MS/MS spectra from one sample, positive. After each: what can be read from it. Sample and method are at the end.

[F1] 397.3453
top	105.0695 [C8H9+] / 107.0852 [C8H11+] / 119.0854 [C9H11+] / 131.0840 [C10H11+] / 173.1333 [C13H17+]
high	109.1006 [C8H13+] / 121.1003 / 133.1004 / 143.0847 [C11H11+] / 145.0986 / 147.1160 [C11H15+] / 155.0840 [C12H11+] / 159.1164 [C12H15+] / 175.1461 [C13H19+] / 183.1185 / 199.1477 [C15H19+]
mid	100.1115 / 109.0626 / 111.0789 [C7H11O+] / 111.1181 / 121.0650 [C8H9O+] / 125.0577 / 130.0746 / 135.1157 [C10H15+] / 147.0782 / 157.1001 [C12H13+] / 169.1030 / 171.1154 [C13H15+] / 179.0826 / 184.1278 / 185.1332 [C14H17+] / 187.1452 / 189.0866 / 220.1039 / 245.0952 / 253.1951 [C19H25+]
Call: Composition C28H45O+; not identified further. Observed at 11.9 min.
Possible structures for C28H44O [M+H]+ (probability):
- Vitamin D2, C=C1CCC(O)CC1=CC=C1CCCC2(C)C1CCC2C(C)C=CC(C)C(C)C 34%
- CC(C)C(C)C=CC(C)C1CCC2=C3CCC4CC(=O)CCC4(C)C3CCC21C 15%
- C=C1CCC(O)CC1=CC=C1CCCC2(C)C(C(C)C=CCC(C)C)CCC12C 12%
- none of these 39%

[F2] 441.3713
top	107.0855 [C8H11+] / 109.1012 [C8H13+] / 119.0851 [C9H11+] / 131.0857 [C10H11+] / 133.1007 / 135.1153 [C10H15+] / 147.1158 [C11H15+] / 159.1160 [C12H15+]
high	105.0697 [C8H9+] / 117.0705 [C9H9+] / 121.0999 / 123.1165 [C9H15+] / 133.0618 / 143.0876 / 145.1015 [C11H13+] / 149.1329 [C11H17+] / 161.1339 / 163.1467 [C12H19+] / 171.1156 [C13H15+] / 173.0959 [C12H13O+] / 175.1489 [C13H19+] / 187.1474 [C14H19+] / 189.1627 [C14H21+] / 241.1945 [C18H25+]
mid	119.0499 [C8H7O+] / 157.1041 / 161.0973 / 163.1141 / 172.0879 / 193.1922 / 198.1343 / 213.1686 / 225.1594 / 269.1895 [C19H25O+] / 285.1801 / 313.2098
Call: Composition C30H49O2+; not identified further. Observed at 12.2 min.

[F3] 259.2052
top	105.0695 [C8H9+]
high	104.0620 / 112.0382 / 117.0697 [C9H9+] / 119.0839 [C9H11+] / 129.0675 / 132.0934 / 142.0786 / 143.0853 [C11H11+] / 147.1157 [C11H15+] / 167.0812 / 183.1155
mid	107.0848 [C8H11+] / 115.0553 / 131.0855 [C10H11+] / 133.0991 / 135.1165 [C10H15+] / 145.0976 / 146.0694 / 146.1069 / 149.1311 [C11H17+] / 157.0958
low	103.0526 / 161.1390 / 188.0847
Call: Composition C18H27O+; not identified further. Observed at 12.4 min.
Possible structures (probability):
- CC(C=CC=C(C)C1=C(C)CCCC1(C)C)=CC=O as [M+H]+ 5%
- 19 norandrosterone, CC12CCC3C4CCC(O)CC4CCC3C1CCC2=O as [M+H-H2O]+ 5%
- none of these 90%

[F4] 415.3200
top	105.0696 [C8H9+] / 107.0858 [C8H11+] / 119.0839 [C9H11+] / 121.1003 / 145.1014 [C11H13+] / 161.1318 [C12H17+]
high	109.1018 [C8H13+] / 117.0697 [C9H9+] / 123.0782 / 123.1160 [C9H15+] / 131.0856 [C10H11+] / 133.1004 / 135.0790 [C9H11O+] / 147.1185 / 159.1171 [C12H15+] / 163.1461 / 173.1317 [C13H17+] / 185.1299 / 187.1425
mid	109.0290 [C6H5O2+] / 109.0650 [C7H9O+] / 111.0795 [C7H11O+] / 111.1174 [C8H15+] / 115.0533 [C9H7+] / 119.0461 / 135.1178 [C10H15+] / 137.0945 [C9H13O+] / 143.0856 [C11H11+] / 144.0932 / 147.0830 / 157.0997 [C12H13+] / 168.0974 / 189.1272 [C13H17O+] / 201.1664 / 224.1548 / 261.1842 [C17H25O2+]
Call: Composition C27H43O3+; not identified further. Observed at 12.7 min.

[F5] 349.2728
top	123.0800 [C8H11O+]
high	107.0849 [C8H11+] / 109.0648 [C7H9O+] / 131.0831 / 157.1002 [C12H13+] / 179.1420 [C12H19O+]
mid	109.1012 [C8H13+] / 111.0783 / 116.0625 / 119.0839 [C9H11+] / 121.0641 [C8H9O+] / 127.0759 [C7H11O2+] / 129.0712 / 132.0893 / 133.1007 / 135.0807 [C9H11O+] / 135.1145 / 136.0893 / 137.0953 [C9H13O+] / 143.0888 / 145.0994 [C11H13+] / 147.1173 [C11H15+] / 154.0773 / 159.1174 [C12H15+]
low	121.0994 / 142.0610 / 149.0577 / 150.1038 / 277.1716
Call: C22H37O3+; most likely C22H36O3 as [M+H]+. No structure assigned. Observed at 12.7 min.
Possible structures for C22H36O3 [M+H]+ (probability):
- 12,15-Epoxy-13,14-dimethyleicosa-10,12,14-trienoic acid, CCCCCc1oc(C=CCCCCCCCCC(=O)O)c(C)c1C 18%
- none of these 82%

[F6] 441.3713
top	107.0849 [C8H11+] / 109.1004 [C8H13+] / 121.1002 / 123.1162 [C9H15+] / 135.1158 [C10H15+] / 161.1306 [C12H17+]
high	105.0693 [C8H9+] / 111.0783 / 119.0840 [C9H11+] / 123.0785 / 133.1008 / 141.0187 / 143.0846 [C11H11+] / 145.1002 [C11H13+] / 147.1160 [C11H15+] / 149.1316 [C11H17+] / 159.1182 / 163.1483 [C12H19+] / 175.1119 [C12H15O+] / 175.1477 [C13H19+] / 177.1627 [C13H21+] / 189.1631 [C14H21+] / 191.1411 [C13H19O+] / 191.1779 [C14H23+] / 201.1630 [C15H21+] / 203.1811 / 215.1772 [C16H23+]
mid	151.1091 / 165.0906 [C10H13O2+] / 169.1006 [C13H13+] / 173.1322 [C13H17+] / 183.0790 [C13H11O+] / 217.1569 [C15H21O+] / 217.1925 [C16H25+] / 245.2237 [C18H29+] / 251.1814
Call: Composition C30H49O2+; not identified further. Observed at 12.8 min.

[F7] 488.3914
top	236.1474 [C10H22NO5+]
high	109.1012 [C8H13+] / 145.0985 / 161.0946 [C11H13O+]
mid	125.0938 / 126.0533 [C6H8NO2+] / 133.1005 / 135.0806 [C9H11O+] / 135.1142 / 136.1197 / 137.0986 / 143.0847 [C11H11+] / 144.0997 / 149.1304 / 150.0656 / 151.0745 [C9H11O2+] / 166.1310 / 171.1144 / 173.0595 [C11H9O2+] / 177.1355 / 183.0999 [C10H15O3+] / 189.1585 / 191.1410 [C13H19O+] / 197.1283 / 199.1088 / 200.1537 / 219.9193 / 223.1103 / 255.1352 / 260.1572 / 270.1216 / 294.1251 / 470.3383 / 488.3887 [C27H54NO6+ precursor]
low	150.1374 / 215.1417 [C15H19O+]
Call: Level 3: LDGTS 17:0 | C27H53NO6 | [M+H]+. Observed at 13.1 min.

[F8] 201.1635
top	105.0698 [C8H9+] / 129.0685 [C10H9+]
high	108.0440 / 115.0534 [C9H7+] / 128.0604 / 130.0761 / 131.0851 [C10H11+] / 142.0774 / 143.0848 [C11H11+]
mid	103.0558 / 116.0602 / 117.0675 / 119.0852 [C9H11+] / 127.0530 / 141.0682 / 144.0914 / 145.0999 [C11H13+] / 156.0925 / 157.1001 [C12H13+]
low	107.0848 [C8H11+] / 133.0988 / 173.1323 [C13H17+]
Call: Composition C15H21+; not identified further. Possibly formed in the source. Observed at 13.2 min.

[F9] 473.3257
top	197.1166 [C11H17O3+]
high	105.0695 [C8H9+] / 107.0850 [C8H11+] / 119.0847 [C9H11+] / 133.1006
mid	107.0493 [C7H7O+] / 109.1004 [C8H13+] / 111.0800 [C7H11O+] / 120.0933 / 121.1008 / 123.0784 / 123.1164 [C9H15+] / 127.0369 / 131.0850 [C10H11+] / 134.1041 / 135.1145 / 137.0582 [C8H9O2+] / 141.0532 [C7H9O3+] / 143.0846 [C11H11+] / 145.1016 [C11H13+] / 147.1159 [C11H15+] / 149.1188 / 159.1158 [C12H15+] / 161.1302 / 163.1472 [C12H19+] / 173.0959 [C12H13O+] / 175.1492 / 187.1076 / 187.1476 [C14H19+] / 189.1296 / 192.0888 / 195.1169 [C15H15+] / 199.0710 / 255.1077
low	151.1093 / 179.0870
Call: Composition C29H45O5+; not identified further. Observed at 13.4 min.

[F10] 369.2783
top	105.0670 / 107.0854 [C8H11+] / 109.0663 / 117.0700 [C9H9+] / 119.0839 [C9H11+] / 131.0823 / 133.1001 / 142.0771 / 159.1169 [C12H15+] / 165.0681 [C13H9+] / 166.0744 / 187.1476 [C14H19+] / 197.1333 [C15H17+]
high	102.0615 / 122.1058 / 125.0960 [C8H13O+] / 127.0779 / 132.0893 / 145.0985 / 147.1139 / 155.0831 / 157.0958 / 161.1296 / 177.1263 [C12H17O+] / 179.0868 / 181.1014 [C14H13+] / 185.1332 [C14H17+] / 189.1631 [C14H21+] / 213.1619 [C16H21+] / 243.0558 / 253.1896 / 295.2847 / 311.2960
mid	129.0672 / 167.0811 / 196.0909
Call: Composition C25H37O2+; not identified further. Observed at 13.4 min.
Possible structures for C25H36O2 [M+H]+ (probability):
- Variecolin, C=C(C)C1CCC2(C)CCC3(C)CC4C(C)CC(=O)C4C(C=O)=CCC3C12 23%
- none of these 77%

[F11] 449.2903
top	145.0274 [C9H5O2+] / 177.0536 [C10H9O3+]
mid	117.0327 [C8H5O+] / 121.0994 / 147.0448 [C9H7O2+] / 149.0590 [C9H9O2+]
low	105.0695 [C8H9+] / 117.0704 [C9H9+]
Call: C26H41O6+; most likely C26H40O6 as [M+H]+. No structure assigned. Observed at 13.4 min.
Possible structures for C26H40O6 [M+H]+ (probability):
- 16-feruloyloxypalmitic acid, COc1cc(C=CC(=O)OCCCCCCCCCCCCCCCC(=O)O)ccc1O 48%
- COC(=O)CCCCCCCCCCCCCCOC(=O)C=Cc1ccc(O)c(OC)c1 (in silico) 3%
- none of these 49%

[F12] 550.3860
top	184.0724 [C5H15NO4P+]
high	104.1066 [C5H14NO+]
mid	125.0003 [C2H6O4P+]
low	107.0466 / 123.0835 / 131.0833 / 167.1440
Call: Lipid: LPC 20:1 (C28H56NO7P, [M+H]+). Observed at 13.5 min.

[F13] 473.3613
top	105.0694 [C8H9+] / 107.0850 [C8H11+] / 119.0842 [C9H11+] / 123.1173 [C9H15+] / 131.0842 [C10H11+] / 135.1144 / 147.1159 [C11H15+]
high	107.0457 / 108.0787 / 109.1011 [C8H13+] / 111.1181 / 121.1000 / 125.0609 / 125.0925 / 133.1023 / 137.0947 [C9H13O+] / 139.1096 / 145.0975 / 157.0612 / 157.1003 [C12H13+] / 159.1136 / 161.0967 [C11H13O+] / 170.1088 / 173.0956 [C12H13O+] / 185.1285 / 209.1497 / 225.1325 / 231.1704
mid	127.1102 [C8H15O+] / 129.0713 / 138.1367 / 172.1239 / 189.1246 / 203.1824 / 213.1636 [C16H21+] / 215.1825
Call: Composition C30H49O4+; not identified further. Observed at 13.5 min.

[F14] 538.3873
top	184.0726 [C5H15NO4P+]
high	104.1064 [C5H14NO+]
mid	124.9997 [C2H6O4P+]
low	123.0790
Call: lysophosphatidylcholine; LPC 19:0; C27H56NO7P; [M+H]+. The spectrum gives chain length, not branching or attachment site. Observed at 13.7 min.

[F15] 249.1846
top	105.0697 [C8H9+] / 107.0847 [C8H11+] / 119.0844 [C9H11+]
high	109.1007 [C8H13+]
mid	105.0518 / 107.0454 / 116.0599 / 117.0696 [C9H9+] / 121.0994 / 132.0933 / 133.1007 / 138.0679 / 144.0923 / 146.1058 / 147.1159 [C11H15+] / 149.0932 / 170.1070 / 188.0564
low	175.1122 [C12H15O+] / 175.1488 / 203.1783 [C15H23+]
Call: Composition C16H25O2+; not identified further. Observed at 13.8 min.

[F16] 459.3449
top	105.0698 [C8H9+] / 107.0852 [C8H11+] / 109.1004 [C8H13+] / 119.0841 [C9H11+] / 121.1008 / 133.1001 / 135.1153 [C10H15+]
high	123.0806 [C8H11O+] / 123.1130 / 125.0972 / 135.0791 [C9H11O+] / 147.1159 [C11H15+] / 149.1311 [C11H17+] / 161.1323 [C12H17+]
mid	109.0649 [C7H9O+] / 127.1114 [C8H15O+] / 128.0598 / 131.0835 / 137.0585 [C8H9O2+] / 149.0957 [C10H13O+] / 153.0921 / 157.1002 [C12H13+] / 161.0988 / 163.1088 / 165.1277 [C11H17O+] / 175.1100 [C12H15O+] / 175.1482 [C13H19+] / 177.1673 / 179.1043 / 185.1285 / 187.1472 [C14H19+] / 203.1783 [C15H23+] / 205.1938 [C15H25+] / 210.0938 / 217.1550 / 271.2411 [C20H31+]
Call: Best ion formula, uncertain: C29H47O4+. Observed at 13.9 min.

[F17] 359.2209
top	255.1740 [C18H23O+] / 299.1999 [C20H27O2+] / 311.1626 [C20H23O3+]
high	119.0849 [C9H11+] / 183.0791 [C13H11O+] / 201.0900 [C13H13O2+] / 283.1707 [C19H23O2+]
mid	105.0692 [C8H9+] / 106.0285 / 111.1145 / 119.0464 / 129.0704 [C10H9+] / 131.0860 [C10H11+] / 133.0989 / 135.1142 / 145.1004 [C11H13+] / 159.0826 / 159.1169 [C12H15+] / 187.0762 [C12H11O2+] / 203.1734 / 208.1113 / 213.1320 / 255.1021 / 283.1317 / 294.1381 / 297.1876 / 298.1897 / 326.1891 / 341.2137
low	107.0848 / 155.0836 / 173.0595 / 189.0933 / 215.1417 [C15H19O+] / 287.1247
Call: Composition C22H31O4+; not identified further. Observed at 14.4 min.

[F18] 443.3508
top	107.0852 [C8H11+] / 109.1007 [C8H13+] / 135.1148 / 165.0899 [C10H13O2+]
high	105.0704 [C8H9+] / 119.0848 [C9H11+] / 121.0994 / 123.0438 [C7H7O2+] / 123.0799 [C8H11O+] / 123.1161 [C9H15+] / 131.0865 / 133.1001 / 147.1167 [C11H15+] / 161.1321 [C12H17+] / 174.1025 / 175.1122 [C12H15O+] / 187.1473 [C14H19+] / 189.1627 [C14H21+] / 191.1048 [C12H15O2+] / 201.1629 [C15H21+] / 214.2149
mid	107.0454 / 109.0616 / 121.0645 [C8H9O+] / 124.1197 / 145.0978 / 153.1261 [C10H17O+] / 159.1194 / 160.0863 / 163.1105 [C11H15O+] / 175.0710 / 175.1477 [C13H19+] / 177.0895 [C11H13O2+] / 188.1513 / 205.1245 / 212.1553
Call: Composition C29H47O3+; not identified further. Observed at 14.4 min.

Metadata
Organism or sample type: Oldenlandia diffusa
MS platform: 6545 Q-TOF LC/MS
Preparation in this study: 50% ethanol extract; LC-Q-TOF (Agilent 6545), positive ion mode, data-dependent acquisition.
Extract: 50% ethanol
Material: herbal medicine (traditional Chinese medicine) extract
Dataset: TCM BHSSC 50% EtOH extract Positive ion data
